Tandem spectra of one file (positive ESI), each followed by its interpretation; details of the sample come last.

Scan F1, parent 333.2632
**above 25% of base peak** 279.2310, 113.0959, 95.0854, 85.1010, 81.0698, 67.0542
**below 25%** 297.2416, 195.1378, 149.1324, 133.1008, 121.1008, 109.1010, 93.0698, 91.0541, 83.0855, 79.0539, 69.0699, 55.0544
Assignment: Ion C18H37O5+, likely [M+H]+ of C18H36O5; structure open. Likely class: Fatty Acyls. RT = 5.7 min.
Peak assignments: 55.0544 C4H7+; 67.0542 C5H7+; 69.0699 C5H9+; 79.0539 C6H7+; 81.0698 C6H9+; 83.0855 C6H11+; 85.1010 C6H13+; 91.0541 C7H7+; 93.0698 C7H9+; 95.0854 C7H11+; 109.1010 C8H13+; 113.0959 C7H13O+; 121.1008 C9H13+; 133.1008 C10H13+; 149.1324 C11H17+ (C7H20O5 lost); 279.2310 C18H31O2+ (3 H2O lost); 297.2416 C18H33O3+ (2 H2O lost)
Candidates for C18H36O5 [M+H]+, with the chance of each: CCCCCC(O)C(O)CC(O)CCCCCCCCC(=O)O (in silico) 0.05; 9,10,13-trihydroxystearic acid, CCCCCC(O)CCC(O)C(O)CCCCCCCC(=O)O 0.04; 9,12,13-trihydroxyoctadecanoic acid, CCCCCC(O)C(O)CCC(O)CCCCCCCC(=O)O (in silico) 0.03; none of these 0.88

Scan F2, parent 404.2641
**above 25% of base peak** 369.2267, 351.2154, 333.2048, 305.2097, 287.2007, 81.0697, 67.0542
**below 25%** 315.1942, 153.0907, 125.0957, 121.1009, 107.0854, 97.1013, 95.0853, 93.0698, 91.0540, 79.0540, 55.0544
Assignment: Ion C20H38NO7+, likely [M+NH4]+ of C20H34O7; structure open. RT = 5.7 min.
Peak assignments: 55.0544 C4H7+; 67.0542 C5H7+; 79.0540 C6H7+; 81.0697 C6H9+; 91.0540 C7H7+; 93.0698 C7H9+; 95.0853 C7H11+; 97.1013 C7H13+; 107.0854 C8H11+; 121.1009 C9H13+; 125.0957 C8H13O+; 153.0907 C9H13O2+; 287.2007 C19H27O2+ (CH11NO5 lost); 305.2097 C19H29O3+ (CH9NO4 lost); 315.1942 C20H27O3+ (H11NO4 lost); 333.2048 C20H29O4+ (H9NO3 lost); 351.2154 C20H31O5+ (2 H2O + NH3 lost); 369.2267 C20H33O6+ (H2O + NH3 lost)

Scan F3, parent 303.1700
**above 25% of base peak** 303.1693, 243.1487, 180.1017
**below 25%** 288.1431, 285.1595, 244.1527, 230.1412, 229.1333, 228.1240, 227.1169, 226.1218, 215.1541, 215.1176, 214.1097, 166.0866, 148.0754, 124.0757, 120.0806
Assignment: Composition C17H23N2O3+; not identified further. RT = 5.7 min.
Peak assignments: 120.0806 C8H10N+ (C9H13NO3 lost); 124.0757 C7H10NO+ (C10H13NO2 lost); 148.0754 C9H10NO+ (C8H13NO2 lost); 166.0866 C9H12NO2+ (C8H11NO lost); 180.1017 C10H14NO2+ (C7H9NO lost); 215.1176 C13H15N2O+ (C4H8O2 lost); 215.1541 C14H19N2+ (C3H4O3 lost); 226.1218 C15H16NO+ (C2H7NO2 lost); 227.1169 C14H15N2O+ (C3H8O2 lost); 229.1333 C14H17N2O+ (C3H6O2 lost); 230.1412 C14H18N2O+•; 243.1487 C15H19N2O+ (C2H4O2 lost); 285.1595 C17H21N2O2+ (H2O lost); 303.1693 C17H23N2O3+ precursor

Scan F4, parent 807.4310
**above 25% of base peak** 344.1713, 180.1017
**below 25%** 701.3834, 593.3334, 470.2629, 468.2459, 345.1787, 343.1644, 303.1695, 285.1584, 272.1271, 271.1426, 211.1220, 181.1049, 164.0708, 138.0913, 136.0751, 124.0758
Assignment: No confident match or formula. RT = 5.8 min

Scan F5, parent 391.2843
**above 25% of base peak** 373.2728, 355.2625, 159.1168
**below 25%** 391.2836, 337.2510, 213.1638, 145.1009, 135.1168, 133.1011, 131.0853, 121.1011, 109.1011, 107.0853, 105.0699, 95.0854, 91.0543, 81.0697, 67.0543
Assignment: Ion C24H39O4+, likely [M+H]+ of C24H38O4; structure open. Likely class: Steroids and steroid derivatives. RT = 5.8 min.
Peak assignments: 67.0543 C5H7+; 81.0697 C6H9+; 91.0543 C7H7+; 95.0854 C7H11+; 105.0699 C8H9+; 107.0853 C8H11+; 109.1011 C8H13+; 121.1011 C9H13+; 131.0853 C10H11+; 133.1011 C10H13+; 135.1168 C10H15+; 145.1009 C11H13+; 159.1168 C12H15+; 213.1638 C16H21+ (C8H18O4 lost); 337.2510 C24H33O+ (3 H2O lost); 355.2625 C24H35O2+ (2 H2O lost); 373.2728 C24H37O3+ (H2O lost); 391.2836 C24H39O4+ precursor
Candidates for C24H38O4 [M+H]+, with the chance of each: CC(CCC(=O)O)C1CCC2C3CC(=O)C4CC(O)CCC4(C)C3CCC12C 0.09; 3beta,7beta-Dihydroxychol-5-en-24-oic Acid, CC(CCC(=O)O)C1CCC2C3C(O)C=C4CC(O)CCC4(C)C3CCC12C 0.05; none of these 0.86

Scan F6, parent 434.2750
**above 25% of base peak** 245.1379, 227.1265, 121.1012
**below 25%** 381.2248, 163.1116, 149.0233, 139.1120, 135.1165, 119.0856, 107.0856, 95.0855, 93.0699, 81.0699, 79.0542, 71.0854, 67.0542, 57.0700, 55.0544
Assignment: Ion C21H40NO8+, likely [M+NH4]+ of C21H36O8; structure open. RT = 5.9 min.
Peak assignments: 55.0544 C4H7+; 57.0700 C4H9+; 67.0542 C5H7+; 71.0854 C5H11+; 79.0542 C6H7+; 81.0699 C6H9+; 93.0699 C7H9+; 95.0855 C7H11+; 107.0856 C8H11+; 119.0856 C9H11+; 121.1012 C9H13+; 135.1165 C10H15+; 139.1120 C9H15O+; 149.0233 C8H5O3+; 163.1116 C11H15O+; 227.1265 C12H19O4+; 245.1379 C12H21O5+ (C9H19NO3 lost)

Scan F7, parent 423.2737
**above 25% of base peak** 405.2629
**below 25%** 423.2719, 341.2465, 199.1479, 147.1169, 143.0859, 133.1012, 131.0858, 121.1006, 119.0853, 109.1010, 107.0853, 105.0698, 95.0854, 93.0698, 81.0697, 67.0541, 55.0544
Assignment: Ion formula probably C24H39O6+. RT = 6.0 min.
Peak assignments: 55.0544 C4H7+; 67.0541 C5H7+; 81.0697 C6H9+; 93.0698 C7H9+; 95.0854 C7H11+; 105.0698 C8H9+; 107.0853 C8H11+; 109.1010 C8H13+; 119.0853 C9H11+; 121.1006 C9H13+; 131.0858 C10H11+; 133.1012 C10H13+; 143.0859 C11H11+; 147.1169 C11H15+; 199.1479 C15H19+; 341.2465 C23H33O2+ (CH6O4 lost); 405.2629 C24H37O5+ (H2O lost); 423.2719 C24H39O6+ precursor

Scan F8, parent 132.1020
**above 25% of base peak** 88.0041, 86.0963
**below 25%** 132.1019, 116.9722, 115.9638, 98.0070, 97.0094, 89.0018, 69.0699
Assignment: Ion C6H14NO2+, likely [M+H]+ of C6H13NO2; structure open. Likely class: Carboxylic acids and derivatives. RT = 6.0 min.
Peak assignments: 69.0699 C5H9+ (CH5NO2 lost); 86.0963 C5H12N+ (CH2O2 lost); 132.1019 C6H14NO2+ precursor
Candidates for C6H13NO2 [M+H]+, with the chance of each: Leucine, CC(C)CC(N)C(=O)O 0.13; Isoleucine, CCC(C)C(N)C(=O)O 0.06; Norleucine, CCCCC(N)C(=O)O 0.04; none of these 0.77

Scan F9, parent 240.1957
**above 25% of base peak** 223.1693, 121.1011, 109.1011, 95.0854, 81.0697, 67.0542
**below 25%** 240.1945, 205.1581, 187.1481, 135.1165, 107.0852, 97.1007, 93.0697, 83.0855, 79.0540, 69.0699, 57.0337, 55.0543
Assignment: Composition C14H26NO2+; not identified further. RT = 6.1 min.
Peak assignments: 55.0543 C4H7+ (C10H19NO2 lost); 57.0337 C3H5O+ (C11H21NO lost); 67.0542 C5H7+ (C9H19NO2 lost); 69.0699 C5H9+ (C9H17NO2 lost); 79.0540 C6H7+ (C8H19NO2 lost); 81.0697 C6H9+ (C8H17NO2 lost); 83.0855 C6H11+ (C8H15NO2 lost); 93.0697 C7H9+ (C7H17NO2 lost); 95.0854 C7H11+ (C7H15NO2 lost); 97.1007 C7H13+ (C7H13NO2 lost); 107.0852 C8H11+ (C6H15NO2 lost); 109.1011 C8H13+ (C6H13NO2 lost); 121.1011 C9H13+ (C5H13NO2 lost); 135.1165 C10H15+ (C4H11NO2 lost); 187.1481 C14H19+ (2 H2O + NH3 lost); 205.1581 C14H21O+ (H2O + NH3 lost); 223.1693 C14H23O2+ (NH3 lost); 240.1945 C14H26NO2+ precursor

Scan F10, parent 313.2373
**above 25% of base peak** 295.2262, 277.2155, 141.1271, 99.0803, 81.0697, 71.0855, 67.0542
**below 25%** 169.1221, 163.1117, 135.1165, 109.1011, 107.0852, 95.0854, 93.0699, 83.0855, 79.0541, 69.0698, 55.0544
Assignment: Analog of FA 18:2;O; mass difference +15.9949, +O. Formula C18H32O4, [M+H]+. The link is tentative. RT = 6.1 min.
Peak assignments: 55.0544 C4H7+; 67.0542 C5H7+; 69.0698 C5H9+; 71.0855 C5H11+; 79.0541 C6H7+; 81.0697 C6H9+; 83.0855 C6H11+; 93.0699 C7H9+; 95.0854 C7H11+; 99.0803 C6H11O+; 107.0852 C8H11+; 109.1011 C8H13+; 135.1165 C10H15+ (C8H18O4 lost); 163.1117 C11H15O+ (C7H18O3 lost); 169.1221 C10H17O2+ (C8H16O2 lost); 277.2155 C18H29O2+ (2 H2O lost); 295.2262 C18H31O3+ (H2O lost)

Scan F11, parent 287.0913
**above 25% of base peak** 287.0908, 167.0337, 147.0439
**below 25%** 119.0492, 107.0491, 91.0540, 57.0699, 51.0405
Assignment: Putatively Sakuranetin (C16H14O5, [M+H]+): COc1cc(O)c2c(c1)OC(c1ccc(O)cc1)CC2=O Ambiguous: 7-hydroxy-2-(4-hydroxyphenyl)-5-methoxy-2,3-dihydro-4h-chromen-4-one (COc1cc(O)cc2c1C(=O)CC(c1ccc(O)cc1)O2) fits too. Compound class: Phenylpropanoids and polyketides / Flavonoids. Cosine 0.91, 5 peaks. RT = 6.1 min.
Peak assignments: 91.0540 C7H7+ (C9H8O5 lost); 107.0491 C7H7O+ (C9H8O4 lost); 119.0492 C8H7O+ (C8H8O4 lost); 147.0439 C9H7O2+ (C7H8O3 lost); 167.0337 C8H7O4+ (C8H8O lost); 287.0908 C16H15O5+ precursor

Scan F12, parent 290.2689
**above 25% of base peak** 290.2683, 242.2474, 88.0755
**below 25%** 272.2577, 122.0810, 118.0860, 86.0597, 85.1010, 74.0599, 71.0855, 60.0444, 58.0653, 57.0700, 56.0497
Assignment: Composition C16H36NO3+; not identified further. Likely class: Organonitrogen compounds. RT = 6.1 min.
Peak assignments: 56.0497 C3H6N+; 57.0700 C4H9+; 58.0653 C3H8N+; 60.0444 C2H6NO+; 71.0855 C5H11+; 74.0599 C3H8NO+; 88.0755 C4H10NO+; 118.0860 C5H12NO2+ (C11H24O lost); 122.0810 C4H12NO3+ (C12H24 lost); 242.2474 C15H32NO+ (CH4O2 lost); 272.2577 C16H34NO2+ (H2O lost); 290.2683 C16H36NO3+ precursor

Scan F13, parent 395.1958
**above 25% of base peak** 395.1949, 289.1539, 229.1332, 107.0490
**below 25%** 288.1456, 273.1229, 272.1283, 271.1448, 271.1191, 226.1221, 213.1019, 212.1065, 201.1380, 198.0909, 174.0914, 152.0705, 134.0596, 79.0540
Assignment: Ion C23H27N2O4+, likely [M+H]+ of C23H26N2O4; structure open. RT = 6.2 min.
Peak assignments: 79.0540 C6H7+; 107.0490 C7H7O+; 134.0596 C8H8NO+; 152.0705 C8H10NO2+; 198.0909 C13H12NO+ (C10H15NO3 lost); 201.1380 C13H17N2+ (C10H10O4 lost); 212.1065 C14H14NO+ (C9H13NO3 lost); 213.1019 C13H13N2O+ (C10H14O3 lost); 226.1221 C15H16NO+ (C8H11NO3 lost); 229.1332 C14H17N2O+ (C9H10O3 lost); 271.1191 C16H17NO3+•; 271.1448 C16H19N2O2+ (C7H8O2 lost); 272.1283 C16H18NO3+ (C7H9NO lost); 273.1229 C15H17N2O3+ (C8H10O lost); 288.1456 C16H20N2O3+•; 289.1539 C16H21N2O3+ (C7H6O lost); 395.1949 C23H27N2O4+ precursor

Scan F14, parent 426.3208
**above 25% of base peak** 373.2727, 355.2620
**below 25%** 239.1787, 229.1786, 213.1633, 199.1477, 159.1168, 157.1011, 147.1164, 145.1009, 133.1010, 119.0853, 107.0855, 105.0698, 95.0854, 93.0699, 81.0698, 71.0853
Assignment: Level 2: cholic acid | C24H40O5 | [M+NH4]+ | CC(CCC(=O)O)C1CCC2C3C(O)CC4CC(O)CCC4(C)C3CC(O)C12C. Class: Steroids and steroid derivatives. RT = 6.2 min.
Peak assignments: 81.0698 C6H9+; 93.0699 C7H9+; 95.0854 C7H11+; 105.0698 C8H9+; 107.0855 C8H11+; 119.0853 C9H11+; 133.1010 C10H13+; 145.1009 C11H13+; 147.1164 C11H15+; 157.1011 C12H13+; 159.1168 C12H15+; 199.1477 C15H19+; 213.1633 C16H21+; 355.2620 C24H35O2+ (H9NO3 lost); 373.2727 C24H37O3+ (2 H2O + NH3 lost)

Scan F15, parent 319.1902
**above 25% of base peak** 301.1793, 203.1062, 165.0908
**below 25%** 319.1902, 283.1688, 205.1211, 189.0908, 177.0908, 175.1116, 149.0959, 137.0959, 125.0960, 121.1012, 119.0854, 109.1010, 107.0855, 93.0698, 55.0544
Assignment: Composition C19H27O4+; not identified further. RT = 6.2 min.
Peak assignments: 55.0544 C4H7+; 93.0698 C7H9+; 107.0855 C8H11+; 109.1010 C8H13+; 119.0854 C9H11+; 121.1012 C9H13+ (C10H14O4 lost); 125.0960 C8H13O+ (C11H14O3 lost); 137.0959 C9H13O+ (C10H14O3 lost); 149.0959 C10H13O+ (C9H14O3 lost); 165.0908 C10H13O2+ (C9H14O2 lost); 175.1116 C12H15O+ (C7H12O3 lost); 177.0908 C11H13O2+ (C8H14O2 lost); 189.0908 C12H13O2+ (C7H14O2 lost); 203.1062 C13H15O2+ (C6H12O2 lost); 283.1688 C19H23O2+ (2 H2O lost); 301.1793 C19H25O3+ (H2O lost); 319.1902 C19H27O4+ precursor

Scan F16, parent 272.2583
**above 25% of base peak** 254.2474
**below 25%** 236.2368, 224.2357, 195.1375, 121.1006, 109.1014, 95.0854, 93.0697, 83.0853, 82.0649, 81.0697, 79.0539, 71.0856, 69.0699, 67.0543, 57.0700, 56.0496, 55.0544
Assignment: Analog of SPB 17:1;O2; mass difference -14.0157, -CH2. Formula C16H33NO2, [M+H]+. Reads as one CH2 fewer (demethylated form or lower homolog). Treat the relationship as a lead only. RT = 6.3 min.
Peak assignments: 55.0544 C4H7+; 56.0496 C3H6N+; 57.0700 C4H9+; 67.0543 C5H7+; 69.0699 C5H9+; 71.0856 C5H11+; 79.0539 C6H7+ (C10H27NO2 lost); 81.0697 C6H9+ (C10H25NO2 lost); 82.0649 C5H8N+ (C11H26O2 lost); 83.0853 C6H11+ (C10H23NO2 lost); 93.0697 C7H9+ (C9H25NO2 lost); 95.0854 C7H11+ (C9H23NO2 lost); 109.1014 C8H13+ (C8H21NO2 lost); 121.1006 C9H13+ (C7H21NO2 lost); 236.2368 C16H30N+ (2 H2O lost); 254.2474 C16H32NO+ (H2O lost)

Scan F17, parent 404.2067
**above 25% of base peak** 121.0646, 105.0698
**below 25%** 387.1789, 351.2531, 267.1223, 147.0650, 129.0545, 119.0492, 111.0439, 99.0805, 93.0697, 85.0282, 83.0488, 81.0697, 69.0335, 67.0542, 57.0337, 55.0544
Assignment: Ion C22H30NO6+, likely [M+NH4]+ of C22H26O6; structure open. RT = 6.3 min.
Peak assignments: 69.0335 C4H5O+; 83.0488 C5H7O+; 85.0282 C4H5O2+; 93.0697 C7H9+; 105.0698 C8H9+; 121.0646 C8H9O+; 147.0650 C6H11O4+
Candidates for C22H26O6 [M+NH4]+, with the chance of each: Cc1ccc(C2OC3COC(c4ccc(C)cc4)OC3C(C(O)CO)O2)cc1 0.47; Cc1ccc(C2OCC(C(O)C(O)C3COC(c4ccc(C)cc4)O3)O2)cc1 0.09; Cc1ccccc1C1OC2COC(c3ccccc3C)OC2C(C(O)CO)O1 0.04; Cc1ccc(C2OCC(C3OC(c4ccc(C)cc4)OC3C(O)CO)O2)cc1 0.03; none of these 0.37

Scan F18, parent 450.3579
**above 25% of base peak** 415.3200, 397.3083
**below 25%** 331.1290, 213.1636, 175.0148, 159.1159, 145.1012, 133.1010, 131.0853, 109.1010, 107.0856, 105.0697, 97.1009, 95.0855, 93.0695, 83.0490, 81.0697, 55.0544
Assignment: Ion C27H48NO4+, likely [M+NH4]+ of C27H44O4; structure open. Likely class: Steroids and steroid derivatives. RT = 6.4 min.
Peak assignments: 55.0544 C4H7+; 81.0697 C6H9+; 83.0490 C5H7O+; 93.0695 C7H9+; 95.0855 C7H11+; 97.1009 C7H13+; 105.0697 C8H9+; 107.0856 C8H11+; 109.1010 C8H13+; 131.0853 C10H11+; 133.1010 C10H13+; 145.1012 C11H13+; 159.1159 C12H15+; 213.1636 C16H21+; 397.3083 C27H41O2+ (2 H2O + NH3 lost); 415.3200 C27H43O3+ (H2O + NH3 lost)
Candidates for C27H44O4 [M+NH4]+, with the chance of each: Calcitetrol, C=C1C(=CC=C2CCCC3(C)C2CCC3C(C)CCC(O)C(C)(C)O)CC(O)CC1O 0.28; CC(C)CCc1cccc(CCCCCCCC(=O)O)c1CCCCCCCC(=O)O 0.03; 8-[2-(7-carboxyheptyl)-3-pentylphenyl]octanoic acid, CCCCCc1cccc(CCCCCCCC(=O)O)c1CCCCCCCC(=O)O 0.03; none of these 0.66

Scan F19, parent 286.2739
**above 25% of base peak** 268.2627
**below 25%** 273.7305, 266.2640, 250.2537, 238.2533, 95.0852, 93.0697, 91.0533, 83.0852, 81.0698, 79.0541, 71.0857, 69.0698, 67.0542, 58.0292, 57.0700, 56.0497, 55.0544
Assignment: Ion C17H36NO2+, likely [M+H]+ of C17H35NO2; structure open. RT = 6.6 min.
Peak assignments: 55.0544 C4H7+; 56.0497 C3H6N+; 57.0700 C4H9+; 67.0542 C5H7+; 69.0698 C5H9+; 71.0857 C5H11+; 79.0541 C6H7+; 81.0698 C6H9+; 83.0852 C6H11+; 93.0697 C7H9+ (C10H27NO2 lost); 95.0852 C7H11+ (C10H25NO2 lost); 238.2533 C16H32N+ (CH4O2 lost); 268.2627 C17H34NO+ (H2O lost)
Candidates for C17H35NO2 [M+H]+, with the chance of each: CCCCCCCCCCCC1CCC(O)C(CO)N1 (in silico) 0.09; 3-dehydro-15-methylhexadecasphinganine, CC(C)CCCCCCCCCCCC(=O)C(N)CO 0.05; none of these 0.86

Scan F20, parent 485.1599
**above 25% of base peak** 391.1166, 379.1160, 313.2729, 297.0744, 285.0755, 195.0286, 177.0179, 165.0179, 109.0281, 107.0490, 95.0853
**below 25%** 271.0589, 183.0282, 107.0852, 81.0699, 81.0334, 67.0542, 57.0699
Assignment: Ion C29H25O7+, likely [M+H]+ of C29H24O7; structure open. RT = 6.7 min.
Peak assignments: 57.0699 C4H9+; 67.0542 C5H7+; 81.0334 C5H5O+; 81.0699 C6H9+; 95.0853 C7H11+; 107.0490 C7H7O+; 107.0852 C8H11+; 109.0281 C6H5O2+; 165.0179 C8H5O4+; 177.0179 C9H5O4+; 183.0282 C8H7O5+; 195.0286 C9H7O5+; 271.0589 C15H11O5+; 285.0755 C16H13O5+; 297.0744 C17H13O5+ (C12H12O2 lost); 379.1160 C22H19O6+ (C7H6O lost); 391.1166 C23H19O6+ (C6H6O lost)

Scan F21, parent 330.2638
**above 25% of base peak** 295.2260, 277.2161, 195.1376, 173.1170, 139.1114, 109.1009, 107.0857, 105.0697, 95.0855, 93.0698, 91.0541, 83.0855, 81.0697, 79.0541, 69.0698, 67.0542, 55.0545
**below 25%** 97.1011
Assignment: Composition C18H36NO4+; not identified further. RT = 6.8 min.
Peak assignments: 55.0545 C4H7+; 67.0542 C5H7+; 69.0698 C5H9+; 79.0541 C6H7+; 81.0697 C6H9+; 83.0855 C6H11+; 91.0541 C7H7+; 93.0698 C7H9+; 95.0855 C7H11+; 97.1011 C7H13+; 105.0697 C8H9+; 107.0857 C8H11+; 109.1009 C8H13+; 139.1114 C9H15O+ (C9H21NO3 lost); 173.1170 C9H17O3+ (C9H19NO lost); 277.2161 C18H29O2+ (2 H2O + NH3 lost); 295.2260 C18H31O3+ (H2O + NH3 lost)

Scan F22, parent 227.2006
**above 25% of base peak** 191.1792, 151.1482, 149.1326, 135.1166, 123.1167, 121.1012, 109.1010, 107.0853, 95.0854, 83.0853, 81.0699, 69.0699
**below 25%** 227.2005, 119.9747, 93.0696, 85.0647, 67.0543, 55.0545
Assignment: Ion C14H27O2+, likely [M+H]+ of C14H26O2; structure open. RT = 6.9 min.
Peak assignments: 55.0545 C4H7+ (C10H20O2 lost); 67.0543 C5H7+ (C9H20O2 lost); 69.0699 C5H9+ (C9H18O2 lost); 81.0699 C6H9+ (C8H18O2 lost); 83.0853 C6H11+ (C8H16O2 lost); 85.0647 C5H9O+ (C9H18O lost); 93.0696 C7H9+ (C7H18O2 lost); 95.0854 C7H11+ (C7H16O2 lost); 107.0853 C8H11+ (C6H16O2 lost); 109.1010 C8H13+ (C6H14O2 lost); 121.1012 C9H13+ (C5H14O2 lost); 123.1167 C9H15+ (C5H12O2 lost); 149.1326 C11H17+ (C3H10O2 lost); 151.1482 C11H19+ (C3H8O2 lost); 191.1792 C14H23+ (2 H2O lost); 227.2005 C14H27O2+ precursor

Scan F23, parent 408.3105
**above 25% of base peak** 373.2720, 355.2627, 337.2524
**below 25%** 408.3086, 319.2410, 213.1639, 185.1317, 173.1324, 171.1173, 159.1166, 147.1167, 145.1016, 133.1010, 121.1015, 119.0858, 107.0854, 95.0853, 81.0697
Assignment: Composition C24H42NO4+; not identified further. Likely class: Steroids and steroid derivatives. RT = 6.9 min.
Peak assignments: 81.0697 C6H9+; 95.0853 C7H11+; 107.0854 C8H11+; 119.0858 C9H11+; 121.1015 C9H13+; 133.1010 C10H13+; 145.1016 C11H13+; 147.1167 C11H15+; 159.1166 C12H15+; 171.1173 C13H15+; 173.1324 C13H17+; 185.1317 C14H17+; 213.1639 C16H21+ (C8H21NO4 lost); 319.2410 C24H31+ (H11NO4 lost); 337.2524 C24H33O+ (H9NO3 lost); 355.2627 C24H35O2+ (2 H2O + NH3 lost); 373.2720 C24H37O3+ (H2O + NH3 lost); 408.3086 C24H42NO4+ precursor

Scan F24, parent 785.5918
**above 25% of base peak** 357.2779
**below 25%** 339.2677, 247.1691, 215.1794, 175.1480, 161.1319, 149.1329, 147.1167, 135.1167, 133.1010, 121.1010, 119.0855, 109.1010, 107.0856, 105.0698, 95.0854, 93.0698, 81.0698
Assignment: Composition C48H81O8+; not identified further. Likely class: Steroids and steroid derivatives. RT = 7.0 min.
Peak assignments: 81.0698 C6H9+; 93.0698 C7H9+; 95.0854 C7H11+; 105.0698 C8H9+; 107.0856 C8H11+; 109.1010 C8H13+; 119.0855 C9H11+; 121.1010 C9H13+; 133.1010 C10H13+; 135.1167 C10H15+; 147.1167 C11H15+; 149.1329 C11H17+; 161.1319 C12H17+; 175.1480 C13H19+; 215.1794 C16H23+; 247.1691 C16H23O2+; 339.2677 C24H35O+; 357.2779 C24H37O2+
Candidates for C24H40O4 [2M+H]+, with the chance of each: Deoxycholic acid, CC(CCC(=O)O)C1CCC2C3CCC4CC(O)CCC4(C)C3CC(O)C12C 0.30; ChenoDeoxyCholic acid, CC(CCC(=O)O)C1CCC2C3C(O)CC4CC(O)CCC4(C)C3CCC12C 0.04; none of these 0.66

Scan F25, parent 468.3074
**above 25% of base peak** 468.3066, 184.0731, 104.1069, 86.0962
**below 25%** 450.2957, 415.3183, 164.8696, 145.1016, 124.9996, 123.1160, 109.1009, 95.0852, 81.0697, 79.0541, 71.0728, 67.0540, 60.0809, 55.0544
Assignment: Level 3: LPC 14:0 | C22H46NO7P | [M+H]+. RT = 7.0 min.
Peak assignments: 55.0544 C4H7+; 60.0809 C3H10N+; 67.0540 C5H7+; 81.0697 C6H9+; 86.0962 C5H12N+; 95.0852 C7H11+; 104.1069 C5H14NO+; 109.1009 C8H13+; 123.1160 C9H15+; 124.9996 C2H6O4P+; 184.0731 C5H15NO4P+; 450.2957 C22H45NO6P+ (H2O lost); 468.3066 C22H47NO7P+ precursor

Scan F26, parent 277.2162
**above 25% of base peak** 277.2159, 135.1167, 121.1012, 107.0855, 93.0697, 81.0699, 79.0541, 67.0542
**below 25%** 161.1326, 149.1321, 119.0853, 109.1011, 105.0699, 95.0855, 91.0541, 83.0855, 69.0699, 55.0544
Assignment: Composition C18H29O2+; not identified further. RT = 7.1 min.
Peak assignments: 55.0544 C4H7+; 67.0542 C5H7+; 69.0699 C5H9+; 79.0541 C6H7+ (C12H22O2 lost); 81.0699 C6H9+ (C12H20O2 lost); 83.0855 C6H11+ (C12H18O2 lost); 91.0541 C7H7+ (C11H22O2 lost); 93.0697 C7H9+ (C11H20O2 lost); 95.0855 C7H11+ (C11H18O2 lost); 105.0699 C8H9+ (C10H20O2 lost); 107.0855 C8H11+ (C10H18O2 lost); 109.1011 C8H13+ (C10H16O2 lost); 119.0853 C9H11+ (C9H18O2 lost); 121.1012 C9H13+ (C9H16O2 lost); 135.1167 C10H15+ (C8H14O2 lost); 149.1321 C11H17+ (C7H12O2 lost); 161.1326 C12H17+ (C6H12O2 lost); 277.2159 C18H29O2+ precursor

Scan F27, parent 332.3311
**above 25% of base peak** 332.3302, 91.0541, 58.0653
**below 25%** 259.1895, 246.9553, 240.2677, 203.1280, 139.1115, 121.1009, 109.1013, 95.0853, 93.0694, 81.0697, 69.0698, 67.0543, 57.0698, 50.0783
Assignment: Composition C23H42N+; not identified further. Likely class: Benzene and substituted derivatives. RT = 7.2 min.
Peak assignments: 58.0653 C3H8N+; 69.0698 C5H9+; 81.0697 C6H9+; 91.0541 C7H7+; 93.0694 C7H9+; 95.0853 C7H11+; 121.1009 C9H13+; 240.2677 C16H34N+ (C7H8 lost); 332.3302 C23H42N+ precursor

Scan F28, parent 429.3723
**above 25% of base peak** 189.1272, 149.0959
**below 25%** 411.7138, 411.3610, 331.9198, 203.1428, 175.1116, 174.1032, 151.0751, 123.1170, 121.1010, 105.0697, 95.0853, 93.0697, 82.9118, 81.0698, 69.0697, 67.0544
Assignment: Composition C29H49O2+; not identified further. Likely class: Prenol lipids. RT = 7.3 min.
Peak assignments: 69.0697 C5H9+; 81.0698 C6H9+; 93.0697 C7H9+; 95.0853 C7H11+; 105.0697 C8H9+; 121.1010 C9H13+; 149.0959 C10H13O+; 151.0751 C9H11O2+; 175.1116 C12H15O+; 189.1272 C13H17O+; 203.1428 C14H19O+; 411.3610 C29H47O+ (H2O lost)

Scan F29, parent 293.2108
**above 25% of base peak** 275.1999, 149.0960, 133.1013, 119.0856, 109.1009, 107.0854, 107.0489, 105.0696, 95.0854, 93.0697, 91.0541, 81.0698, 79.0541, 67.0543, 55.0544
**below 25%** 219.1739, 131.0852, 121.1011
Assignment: Composition C18H29O3+; not identified further. Likely class: Fatty Acyls. RT = 7.3 min.
Peak assignments: 55.0544 C4H7+; 67.0543 C5H7+; 79.0541 C6H7+; 81.0698 C6H9+; 91.0541 C7H7+; 93.0697 C7H9+; 95.0854 C7H11+ (C11H18O3 lost); 105.0696 C8H9+ (C10H20O3 lost); 107.0489 C7H7O+ (C11H22O2 lost); 107.0854 C8H11+ (C10H18O3 lost); 109.1009 C8H13+ (C10H16O3 lost); 119.0856 C9H11+ (C9H18O3 lost); 121.1011 C9H13+ (C9H16O3 lost); 131.0852 C10H11+ (C8H18O3 lost); 133.1013 C10H13+ (C8H16O3 lost); 149.0960 C10H13O+ (C8H16O2 lost); 219.1739 C15H23O+ (C3H6O2 lost); 275.1999 C18H27O2+ (H2O lost)

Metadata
Sample origin: Mus musculus
MS platform: Q Exactive
Study: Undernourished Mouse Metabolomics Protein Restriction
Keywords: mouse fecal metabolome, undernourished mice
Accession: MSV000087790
